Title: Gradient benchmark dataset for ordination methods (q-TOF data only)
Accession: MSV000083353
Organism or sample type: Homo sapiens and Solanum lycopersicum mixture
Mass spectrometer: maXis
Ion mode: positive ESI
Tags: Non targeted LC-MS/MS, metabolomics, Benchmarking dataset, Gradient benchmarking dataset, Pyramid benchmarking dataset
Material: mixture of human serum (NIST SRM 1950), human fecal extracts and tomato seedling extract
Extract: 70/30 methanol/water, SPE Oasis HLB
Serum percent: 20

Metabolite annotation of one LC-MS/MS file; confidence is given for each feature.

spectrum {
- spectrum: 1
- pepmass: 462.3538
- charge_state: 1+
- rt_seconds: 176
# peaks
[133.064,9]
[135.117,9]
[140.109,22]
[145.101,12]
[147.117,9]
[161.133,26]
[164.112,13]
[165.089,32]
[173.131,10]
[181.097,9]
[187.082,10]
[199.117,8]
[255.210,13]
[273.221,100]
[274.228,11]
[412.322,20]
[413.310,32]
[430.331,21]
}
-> The ion is C28H48NO4+.

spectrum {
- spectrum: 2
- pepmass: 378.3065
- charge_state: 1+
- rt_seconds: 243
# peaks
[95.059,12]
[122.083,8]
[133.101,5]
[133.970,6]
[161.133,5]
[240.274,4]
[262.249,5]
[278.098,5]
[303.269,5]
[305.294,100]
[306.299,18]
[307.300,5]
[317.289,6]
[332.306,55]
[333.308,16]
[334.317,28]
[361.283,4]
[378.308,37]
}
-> C22H40N3O2+; most likely C22H39N3O2 as [M+H]+. No structure assigned.
Chance of each structure for C22H39N3O2 [M+H]+: CCCCCCCCCCCCCCCC1NC(C(=O)O)Cc2[nH]cnc21 (in silico) 19%; something else 81%

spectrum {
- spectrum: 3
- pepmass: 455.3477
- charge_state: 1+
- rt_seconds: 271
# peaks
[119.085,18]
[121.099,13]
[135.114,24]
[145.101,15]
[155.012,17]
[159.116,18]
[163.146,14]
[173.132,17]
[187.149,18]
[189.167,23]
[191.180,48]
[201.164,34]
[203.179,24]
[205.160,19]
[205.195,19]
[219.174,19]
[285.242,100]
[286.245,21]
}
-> The ion is C30H47O3+. Class: Prenol lipids.
Chance of each structure for C30H46O3 [M+H]+: Randialic acid B, CC1=C2C3=CCC4C5(C)CCC(O)C(C)(C)C5CCC4(C)C3(C)CCC2(C(=O)O)CCC1C 11%; something else 89%

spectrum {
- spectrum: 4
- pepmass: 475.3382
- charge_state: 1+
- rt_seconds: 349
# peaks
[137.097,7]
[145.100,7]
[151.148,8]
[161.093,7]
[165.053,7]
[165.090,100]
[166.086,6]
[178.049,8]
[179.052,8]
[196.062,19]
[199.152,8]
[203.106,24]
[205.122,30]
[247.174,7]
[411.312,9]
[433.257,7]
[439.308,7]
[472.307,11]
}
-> The ion is C29H47O5+.

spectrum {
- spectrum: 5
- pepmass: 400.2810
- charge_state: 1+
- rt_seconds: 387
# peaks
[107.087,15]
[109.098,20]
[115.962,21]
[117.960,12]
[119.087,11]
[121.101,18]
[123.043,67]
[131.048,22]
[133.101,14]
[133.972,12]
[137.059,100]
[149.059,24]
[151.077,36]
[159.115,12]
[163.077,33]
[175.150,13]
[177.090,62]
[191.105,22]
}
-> The ion is C25H38NO3+.

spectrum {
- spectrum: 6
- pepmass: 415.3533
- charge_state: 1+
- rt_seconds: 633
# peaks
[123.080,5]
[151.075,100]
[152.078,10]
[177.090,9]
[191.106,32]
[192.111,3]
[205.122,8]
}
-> Tentative composition C28H47O2+. Class: Prenol lipids.
